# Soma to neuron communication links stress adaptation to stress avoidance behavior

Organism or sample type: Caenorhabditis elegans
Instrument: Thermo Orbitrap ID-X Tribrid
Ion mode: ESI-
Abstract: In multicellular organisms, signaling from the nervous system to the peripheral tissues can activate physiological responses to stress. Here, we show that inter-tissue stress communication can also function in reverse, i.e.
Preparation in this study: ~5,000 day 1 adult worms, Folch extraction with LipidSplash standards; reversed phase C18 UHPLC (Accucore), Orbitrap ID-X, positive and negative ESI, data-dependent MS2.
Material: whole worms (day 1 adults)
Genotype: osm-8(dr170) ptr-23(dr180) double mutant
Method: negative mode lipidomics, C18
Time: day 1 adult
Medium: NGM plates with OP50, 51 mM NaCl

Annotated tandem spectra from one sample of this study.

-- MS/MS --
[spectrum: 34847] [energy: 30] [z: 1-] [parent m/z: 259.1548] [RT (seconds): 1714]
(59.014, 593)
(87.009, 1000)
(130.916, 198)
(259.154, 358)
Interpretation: Ion formula C13H23O5-; adduct and structure open. Confidence 0.98.
Fragment ions: 259.154 C13H23O5- (precursor); 87.009 C3H3O3-; 59.014 C2H3O2-

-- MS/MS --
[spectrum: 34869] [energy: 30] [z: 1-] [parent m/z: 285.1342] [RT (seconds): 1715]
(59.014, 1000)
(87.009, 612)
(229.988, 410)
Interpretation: Ion formula C14H21O6-; adduct and structure open. Confidence 0.93.
Fragment ions: 87.009 C3H3O3-; 59.014 C2H3O2-

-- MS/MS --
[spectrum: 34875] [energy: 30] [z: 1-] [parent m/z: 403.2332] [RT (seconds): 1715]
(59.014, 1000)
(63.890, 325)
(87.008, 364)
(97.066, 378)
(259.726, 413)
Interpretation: Ion formula C20H35O8-; adduct and structure open. Confidence 0.90.
Fragment ions: 97.066 C6H9O-; 87.008 C3H3O3-; 59.014 C2H3O2-

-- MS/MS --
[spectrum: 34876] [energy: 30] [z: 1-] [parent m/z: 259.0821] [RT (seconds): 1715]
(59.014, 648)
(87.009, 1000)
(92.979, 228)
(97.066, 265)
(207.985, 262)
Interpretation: Ion formula C11H15O7-; adduct and structure open. Confidence 0.91.
Fragment ions: 97.066 C6H9O-; 87.009 C3H3O3-; 59.014 C2H3O2-
Candidates for C11H16O7 [M-H]-, with the chance of each: CC(=O)C1(O)OC(C)C(O)(C(C)=O)C1(O)C(C)=O 9%; CC(=O)OC1C(C)OC(O)(C(C)=O)C1(O)C(C)=O 7%; methyl 4,6-diacetyloxyoxane-2-carboxylate, COC(=O)C1CC(OC(C)=O)CC(OC(C)=O)O1 5%; not listed 79%

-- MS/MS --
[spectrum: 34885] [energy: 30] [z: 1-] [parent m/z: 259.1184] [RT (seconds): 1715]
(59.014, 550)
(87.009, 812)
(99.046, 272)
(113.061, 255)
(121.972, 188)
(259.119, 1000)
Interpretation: Ion formula C12H19O6-; adduct and structure open. Confidence 0.99.
Fragment ions: 259.119 C12H19O6- (precursor); 113.061 C6H9O2-; 99.046 C5H7O2-; 87.009 C3H3O3-; 59.014 C2H3O2-

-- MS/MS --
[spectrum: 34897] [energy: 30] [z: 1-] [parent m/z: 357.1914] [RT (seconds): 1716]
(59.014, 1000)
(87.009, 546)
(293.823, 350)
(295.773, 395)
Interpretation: Ion formula C18H29O7-; adduct and structure open. Confidence 0.92.
Fragment ions: 87.009 C3H3O3-; 59.014 C2H3O2-

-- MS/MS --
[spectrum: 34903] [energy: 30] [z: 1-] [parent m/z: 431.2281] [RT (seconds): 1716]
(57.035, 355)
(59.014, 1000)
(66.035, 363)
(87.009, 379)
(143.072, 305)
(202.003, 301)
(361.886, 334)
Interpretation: Ion formula C21H35O9-; adduct and structure open. Confidence 0.96.
Fragment ions: 143.072 C7H11O3-; 87.009 C3H3O3-; 59.014 C2H3O2-; 57.035 C3H5O-

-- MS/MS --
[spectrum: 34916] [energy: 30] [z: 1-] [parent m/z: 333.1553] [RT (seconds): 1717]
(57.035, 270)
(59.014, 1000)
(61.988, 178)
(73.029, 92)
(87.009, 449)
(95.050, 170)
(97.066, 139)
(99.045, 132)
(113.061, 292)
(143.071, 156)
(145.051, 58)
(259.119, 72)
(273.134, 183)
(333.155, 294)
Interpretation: Ion formula C15H25O8-; adduct and structure open. Confidence 0.93.
Fragment ions: 333.155 C15H25O8- (precursor); 273.134 C13H21O6- loss of C2H4O2; 259.119 C12H19O6- loss of C3H6O2; 145.051 C6H9O4-; 143.071 C7H11O3-; 113.061 C6H9O2-; 99.045 C5H7O2-; 97.066 C6H9O-; 95.050 C6H7O-; 87.009 C3H3O3-; 73.029 C3H5O2-; 59.014 C2H3O2-; 57.035 C3H5O-

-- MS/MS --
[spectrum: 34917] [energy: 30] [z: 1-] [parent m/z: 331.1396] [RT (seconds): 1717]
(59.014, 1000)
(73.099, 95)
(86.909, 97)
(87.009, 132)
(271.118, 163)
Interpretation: Ion formula C15H23O8-; adduct and structure open. Confidence 0.99.
Fragment ions: 271.118 C13H19O6- loss of C2H4O2; 87.009 C3H3O3-; 59.014 C2H3O2-

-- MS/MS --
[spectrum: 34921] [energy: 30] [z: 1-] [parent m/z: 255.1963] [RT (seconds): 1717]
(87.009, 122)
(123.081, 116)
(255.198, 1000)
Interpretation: Ion formula C15H27O3-; adduct and structure open. Confidence 0.97.
Fragment ions: 255.198 C15H27O3- (precursor); 123.081 C8H11O-; 87.009 C3H3O3-

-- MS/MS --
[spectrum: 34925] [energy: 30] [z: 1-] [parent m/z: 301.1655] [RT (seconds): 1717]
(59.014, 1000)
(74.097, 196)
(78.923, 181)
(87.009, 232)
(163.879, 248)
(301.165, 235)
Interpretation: Ion formula C15H25O6-; adduct and structure open. Confidence 0.98.
Fragment ions: 301.165 C15H25O6- (precursor); 87.009 C3H3O3-; 59.014 C2H3O2-

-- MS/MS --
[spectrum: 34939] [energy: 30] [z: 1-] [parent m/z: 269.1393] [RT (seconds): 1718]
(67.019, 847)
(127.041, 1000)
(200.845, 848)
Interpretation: Ion formula C14H21O5-; adduct and structure open. Confidence 0.94.
Fragment ions: 127.041 C6H7O3-; 67.019 C4H3O-

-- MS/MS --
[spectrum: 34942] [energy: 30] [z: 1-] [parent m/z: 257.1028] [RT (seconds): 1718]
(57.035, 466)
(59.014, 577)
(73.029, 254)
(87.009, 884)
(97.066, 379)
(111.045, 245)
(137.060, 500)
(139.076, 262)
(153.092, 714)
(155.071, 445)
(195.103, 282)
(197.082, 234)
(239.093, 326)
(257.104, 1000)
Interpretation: Ion formula C12H17O6-; adduct and structure open. Confidence 0.98.
Fragment ions: 257.104 C12H17O6- (precursor); 239.093 C12H15O5- loss of H2O; 197.082 C10H13O4- loss of C2H4O2; 195.103 C11H15O3- loss of CH2O3; 155.071 C8H11O3-; 153.092 C9H13O2-; 139.076 C8H11O2-; 137.060 C8H9O2-; 111.045 C6H7O2-; 97.066 C6H9O-; 87.009 C3H3O3-; 73.029 C3H5O2-; 59.014 C2H3O2-; 57.035 C3H5O-

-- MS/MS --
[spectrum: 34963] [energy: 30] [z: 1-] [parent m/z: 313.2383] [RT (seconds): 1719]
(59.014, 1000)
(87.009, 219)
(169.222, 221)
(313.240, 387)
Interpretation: Ion formula C18H33O4-; adduct and structure open. Confidence 0.95.
Fragment ions: 313.240 C18H33O4- (precursor); 87.009 C3H3O3-; 59.014 C2H3O2-

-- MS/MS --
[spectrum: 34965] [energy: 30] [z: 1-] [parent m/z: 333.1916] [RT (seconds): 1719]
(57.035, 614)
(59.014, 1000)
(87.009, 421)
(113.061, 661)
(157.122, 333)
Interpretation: Ion formula C16H29O7-; adduct and structure open. Confidence 0.98.
Fragment ions: 113.061 C6H9O2-; 87.009 C3H3O3-; 59.014 C2H3O2-; 57.035 C3H5O-

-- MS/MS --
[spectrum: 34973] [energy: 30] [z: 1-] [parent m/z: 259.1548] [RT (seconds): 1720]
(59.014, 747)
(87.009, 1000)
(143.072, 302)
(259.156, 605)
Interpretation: Ion formula C13H23O5-; adduct and structure open. Confidence 1.00.
Fragment ions: 259.156 C13H23O5- (precursor); 143.072 C7H11O3-; 87.009 C3H3O3-; 59.014 C2H3O2-

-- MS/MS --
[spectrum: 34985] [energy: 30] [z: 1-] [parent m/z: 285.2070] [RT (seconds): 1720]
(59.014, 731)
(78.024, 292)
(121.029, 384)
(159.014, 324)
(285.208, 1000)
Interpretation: Ion formula C16H29O4-; adduct and structure open. Confidence 0.97.
Fragment ions: 285.208 C16H29O4- (precursor); 121.029 C7H5O2-; 59.014 C2H3O2-

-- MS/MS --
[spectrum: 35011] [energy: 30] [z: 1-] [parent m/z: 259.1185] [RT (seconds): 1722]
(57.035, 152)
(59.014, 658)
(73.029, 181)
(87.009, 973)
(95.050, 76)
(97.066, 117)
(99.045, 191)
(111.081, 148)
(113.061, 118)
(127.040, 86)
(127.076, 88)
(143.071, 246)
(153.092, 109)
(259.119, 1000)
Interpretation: Ion formula C12H19O6-; adduct and structure open. Confidence 1.00.
Fragment ions: 259.119 C12H19O6- (precursor); 153.092 C9H13O2-; 143.071 C7H11O3-; 127.076 C7H11O2-; 127.040 C6H7O3-; 113.061 C6H9O2-; 111.081 C7H11O-; 99.045 C5H7O2-; 97.066 C6H9O-; 95.050 C6H7O-; 87.009 C3H3O3-; 73.029 C3H5O2-; 59.014 C2H3O2-; 57.035 C3H5O-

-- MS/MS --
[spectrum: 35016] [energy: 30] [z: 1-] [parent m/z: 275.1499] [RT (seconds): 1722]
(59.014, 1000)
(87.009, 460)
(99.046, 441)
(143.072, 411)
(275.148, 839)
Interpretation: Ion formula C13H23O6-; adduct and structure open. Confidence 0.99.
Fragment ions: 275.148 C13H23O6- (precursor); 143.072 C7H11O3-; 99.046 C5H7O2-; 87.009 C3H3O3-; 59.014 C2H3O2-

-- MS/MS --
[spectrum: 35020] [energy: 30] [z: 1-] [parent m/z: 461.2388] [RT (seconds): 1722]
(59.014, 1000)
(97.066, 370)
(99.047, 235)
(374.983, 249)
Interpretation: Ion formula C22H37O10-; adduct and structure open. Confidence 0.96.
Fragment ions: 97.066 C6H9O-; 59.014 C2H3O2-
